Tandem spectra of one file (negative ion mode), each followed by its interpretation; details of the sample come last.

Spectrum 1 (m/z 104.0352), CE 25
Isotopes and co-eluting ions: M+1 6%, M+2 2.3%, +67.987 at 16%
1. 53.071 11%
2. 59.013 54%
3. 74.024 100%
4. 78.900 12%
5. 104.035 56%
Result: Fragment formulas: 74.024 C2H4NO2-, 59.013 C2H3O2-. Likely formula C3H7NO3 ([M-H]-, ion C3H6NO3-). Confidence 0.92. Elutes at 119 s.
Ranked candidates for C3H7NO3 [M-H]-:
  SERINE, NC(CO)C(=O)O, p=0.13
  N,2-dihydroxy-N-methylacetamide, CN(O)C(=O)CO (in silico), p=0.13
  2-[hydroxy(methyl)amino]acetic acid, CN(O)CC(=O)O, p=0.05
  something else, p=0.69

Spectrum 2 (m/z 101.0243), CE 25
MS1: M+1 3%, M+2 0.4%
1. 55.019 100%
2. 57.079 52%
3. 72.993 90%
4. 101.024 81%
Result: Main product ions: 72.993 C2HO3-, 55.019 C3H3O-. Composition C4H5O3-; not identified further. Confidence 1.00. Elutes at 133 s.

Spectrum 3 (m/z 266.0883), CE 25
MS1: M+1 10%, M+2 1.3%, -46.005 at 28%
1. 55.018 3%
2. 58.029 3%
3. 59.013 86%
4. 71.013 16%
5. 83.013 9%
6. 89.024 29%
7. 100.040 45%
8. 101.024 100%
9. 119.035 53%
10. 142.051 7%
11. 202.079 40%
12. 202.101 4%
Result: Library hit: N-acetylglucosamine; C8H15NO6; [M+HCOO]-; C1(NC(C)=O)C(O)OC(CO)C(O)C1O. Ambiguous: N-Acetyl-D-Mannosamine (CC(=O)NC(C=O)C(O)C(O)C(O)CO) fits too. Elutes at 134 s.

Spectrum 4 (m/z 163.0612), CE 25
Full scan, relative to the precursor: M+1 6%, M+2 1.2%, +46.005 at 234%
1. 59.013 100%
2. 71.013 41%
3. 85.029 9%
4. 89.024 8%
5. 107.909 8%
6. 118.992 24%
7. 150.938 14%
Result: Assigned ions: 85.029 C4H5O2-, 71.013 C3H3O2-, 59.013 C2H3O2-. Composition C6H11O5-; not identified further. Confidence 1.00. Elutes at 146 s.

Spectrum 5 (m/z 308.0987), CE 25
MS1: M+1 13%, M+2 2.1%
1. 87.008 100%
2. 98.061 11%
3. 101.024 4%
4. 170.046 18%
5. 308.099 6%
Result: Assigned ions: 170.046 C7H8NO4-, 101.024 C4H5O3-, 98.061 C5H8NO-, 87.008 C3H3O3-. N-acetylneuraminate, C11H19NO9, [M-H]-, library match (level 2). SMILES C1C(O)C(N=C(C)O)C(C(O)C(O)CO)OC1(O)C(=O)O The isomer Aceneuramic acid (CC(=O)NC(C(O)CC(=O)C(=O)O)C(O)C(O)C(O)CO) fits about as well. Elutes at 170 s.

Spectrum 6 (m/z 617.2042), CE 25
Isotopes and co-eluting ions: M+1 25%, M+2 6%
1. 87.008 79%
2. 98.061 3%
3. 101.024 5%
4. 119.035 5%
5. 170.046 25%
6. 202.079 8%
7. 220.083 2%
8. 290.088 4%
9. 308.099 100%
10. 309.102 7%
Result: Fragments: 308.099 C11H18NO9-, 290.088 C11H16NO8-, 170.046 C7H8NO4-, 119.035 C4H7O4-, 101.024 C4H5O3-, 87.008 C3H3O3-. Composition C22H37N2O18-; not identified further. Class: Organooxygen compounds. Confidence 0.99. Elutes at 172 s.

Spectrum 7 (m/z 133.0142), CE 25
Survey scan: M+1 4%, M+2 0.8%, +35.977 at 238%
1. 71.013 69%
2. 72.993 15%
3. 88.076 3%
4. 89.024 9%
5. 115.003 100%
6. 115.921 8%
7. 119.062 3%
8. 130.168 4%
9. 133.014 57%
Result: Fragments: 115.003 C4H3O4-, 72.993 C2HO3-, 71.013 C3H3O2-. Composition C4H5O5-; not identified further. Class: Hydroxy acids and derivatives. Confidence 1.00. Elutes at 178 s.

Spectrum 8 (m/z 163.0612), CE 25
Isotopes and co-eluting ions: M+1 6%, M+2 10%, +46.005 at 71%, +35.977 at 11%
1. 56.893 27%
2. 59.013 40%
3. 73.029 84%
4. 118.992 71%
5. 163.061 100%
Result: Fragment formulas: 73.029 C3H5O2-, 59.013 C2H3O2-. Composition C6H11O5-; not identified further. Confidence 1.00. Elutes at 189 s.

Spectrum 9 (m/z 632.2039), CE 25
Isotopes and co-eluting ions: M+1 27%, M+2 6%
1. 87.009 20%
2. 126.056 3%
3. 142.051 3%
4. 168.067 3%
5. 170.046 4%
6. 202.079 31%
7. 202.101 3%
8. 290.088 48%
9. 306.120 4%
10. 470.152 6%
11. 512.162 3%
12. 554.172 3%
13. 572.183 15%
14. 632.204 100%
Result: Peaks explained: 572.183 C21H34NO17-, 470.152 C17H28NO14-, 306.120 C12H20NO8-, 290.088 C11H16NO8-, 170.046 C7H8NO4-, 87.009 C3H3O3-. Composition C23H38NO19-; not identified further. Confidence 1.00. Elutes at 192 s.

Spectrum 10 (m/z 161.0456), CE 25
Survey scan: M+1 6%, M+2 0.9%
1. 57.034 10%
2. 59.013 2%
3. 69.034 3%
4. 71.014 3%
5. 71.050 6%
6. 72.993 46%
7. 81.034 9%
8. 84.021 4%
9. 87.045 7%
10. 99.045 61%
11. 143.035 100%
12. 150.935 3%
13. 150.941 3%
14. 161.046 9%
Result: Fragment formulas: 143.035 C6H7O4-, 99.045 C5H7O2-, 87.045 C4H7O2-, 81.034 C5H5O-, 72.993 C2HO3-, 57.034 C3H5O-. Composition C6H9O5-; not identified further. Confidence 1.00. Elutes at 209 s.

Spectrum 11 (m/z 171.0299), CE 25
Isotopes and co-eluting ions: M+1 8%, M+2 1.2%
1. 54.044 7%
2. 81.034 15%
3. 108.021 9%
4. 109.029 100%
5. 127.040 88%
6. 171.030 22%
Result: Fragments: 127.040 C6H7O3-, 109.029 C6H5O2-, 81.034 C5H5O-. Likely formula C7H8O5 ([M-H]-, ion C7H7O5-). Confidence 0.98. Elutes at 215 s.
Ranked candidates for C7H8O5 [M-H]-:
  3-dehydroshikimate, O=C(O)C1=CC(=O)C(O)C(O)C1, p=0.37
  Dehydroshikimic acid, O=C(O)C1=CC(O)C(O)C(=O)C1, p=0.10
  3,4,5-trihydroxycyclohexa-1,5-diene-1-carboxylic acid, O=C(O)C1=CC(O)C(O)C(O)=C1, p=0.09
  3,4,5-trihydroxycyclohexa-1,3-diene-1-carboxylic acid, O=C(O)C1=CC(O)=C(O)C(O)C1, p=0.09
  something else, p=0.35

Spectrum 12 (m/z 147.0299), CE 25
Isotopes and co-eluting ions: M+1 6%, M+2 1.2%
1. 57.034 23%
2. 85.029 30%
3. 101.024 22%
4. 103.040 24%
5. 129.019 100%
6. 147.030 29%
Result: Neutral losses: H2O (water) to 129.019. 2-Hydroxyglutaric acid, C5H8O5, [M-H]-, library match (level 2). SMILES O=C(O)CCC(O)C(=O)O The spectrum does not separate it from 3-Hydroxyglutaric acid (O=C(O)CC(O)CC(=O)O). Elutes at 219 s.

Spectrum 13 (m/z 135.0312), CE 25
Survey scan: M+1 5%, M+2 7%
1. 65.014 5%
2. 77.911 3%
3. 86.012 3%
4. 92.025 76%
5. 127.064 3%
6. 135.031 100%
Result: Assigned ions: 92.025 C4H2N3-, 65.014 C3HN2-. Likely formula C5H4N4O ([M-H]-, ion C5H3N4O-). Confidence 0.98. Elutes at 222 s.
Ranked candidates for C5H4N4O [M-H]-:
  Hypoxanthine, Oc1ncnc2nc[nH]c12, p=0.34
  something else, p=0.66

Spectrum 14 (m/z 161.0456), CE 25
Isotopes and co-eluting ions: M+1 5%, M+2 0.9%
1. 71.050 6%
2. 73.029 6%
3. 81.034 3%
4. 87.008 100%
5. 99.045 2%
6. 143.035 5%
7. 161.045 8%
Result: Composition C6H9O5-; not identified further. Confidence 1.00. Elutes at 234 s.

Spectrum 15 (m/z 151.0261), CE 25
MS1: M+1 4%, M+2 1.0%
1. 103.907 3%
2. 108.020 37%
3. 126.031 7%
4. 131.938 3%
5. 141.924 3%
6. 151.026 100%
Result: Likely formula C5H4N4O2 ([M-H]-, ion C5H3N4O2-). Confidence 0.98. Elutes at 254 s.
Ranked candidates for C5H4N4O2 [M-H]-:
  Oxypurinol, O=c1nc2[nH][nH]cc-2c(=O)[nH]1, p=0.43
  something else, p=0.57

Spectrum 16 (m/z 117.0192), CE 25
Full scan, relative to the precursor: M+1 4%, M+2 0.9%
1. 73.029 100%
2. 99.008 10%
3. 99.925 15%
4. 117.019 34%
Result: Assigned ions: 99.008 C4H3O3-, 73.029 C3H5O2-. Likely formula C4H6O4 ([M-H]-, ion C4H5O4-). Confidence 0.98. Elutes at 286 s.
Ranked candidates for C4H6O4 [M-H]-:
  Succinic acid, O=C(O)CCC(=O)O, p=0.37
  something else, p=0.63

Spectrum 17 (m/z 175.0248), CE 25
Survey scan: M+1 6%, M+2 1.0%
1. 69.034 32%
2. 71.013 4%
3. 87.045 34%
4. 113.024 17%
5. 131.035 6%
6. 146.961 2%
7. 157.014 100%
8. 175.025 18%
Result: The precursor loses H2O (water) to 157.014, CO2 (carbon dioxide) to 131.035. C6H8O6, seen as [M-H]-. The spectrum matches Tricarballylic acid, O=C(O)CC(CC(=O)O)C(=O)O (MSI level 2). Elutes at 299 s.

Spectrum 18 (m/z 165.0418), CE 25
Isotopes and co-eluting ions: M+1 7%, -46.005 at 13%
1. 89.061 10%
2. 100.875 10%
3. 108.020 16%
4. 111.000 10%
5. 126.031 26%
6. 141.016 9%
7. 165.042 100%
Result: Fragments: 126.031 C4H4N3O2-, 108.020 C4H2N3O-. Composition C6H5N4O2-; not identified further. Confidence 0.99. Elutes at 622 s.

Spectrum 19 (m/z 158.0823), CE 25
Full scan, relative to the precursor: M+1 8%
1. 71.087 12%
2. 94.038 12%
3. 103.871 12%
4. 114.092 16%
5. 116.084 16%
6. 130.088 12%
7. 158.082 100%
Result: Fragment formulas: 130.088 C6H12NO2-, 114.092 C6H12NO-, 71.087 C5H11-. Composition C7H12NO3-; not identified further. Confidence 0.95. Elutes at 665 s.
Ranked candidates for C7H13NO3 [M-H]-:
  2-formamido-4-methylpentanoic acid, CC(C)CC(NC=O)C(=O)O, p=0.20
  2-formamido-3-methylpentanoic acid, CCC(C)C(NC=O)C(=O)O, p=0.09
  something else, p=0.71

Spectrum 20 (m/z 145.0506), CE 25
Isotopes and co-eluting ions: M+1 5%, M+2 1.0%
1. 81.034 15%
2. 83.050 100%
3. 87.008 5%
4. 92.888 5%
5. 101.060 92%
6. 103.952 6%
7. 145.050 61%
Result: Peaks explained: 101.060 C5H9O2-, 87.008 C3H3O3-, 83.050 C5H7O-, 81.034 C5H5O-. Composition C6H9O4-; not identified further. Confidence 1.00. Elutes at 719 s.

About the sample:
Organism: Homo sapiens
Acquired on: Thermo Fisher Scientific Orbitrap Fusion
Clinical group: maternal vitamin D deficient (25-D <20 ng/mL)
Extract: methanol
Material: infant stool
Run details: vitamin d status: Low; sample source: Infant Stool MS Ionization; chromatography: Reversed phase; Phenomenex Luna C18 (100 mm x 1 mm, 3-micron, 100 angstrom Pore)
Study: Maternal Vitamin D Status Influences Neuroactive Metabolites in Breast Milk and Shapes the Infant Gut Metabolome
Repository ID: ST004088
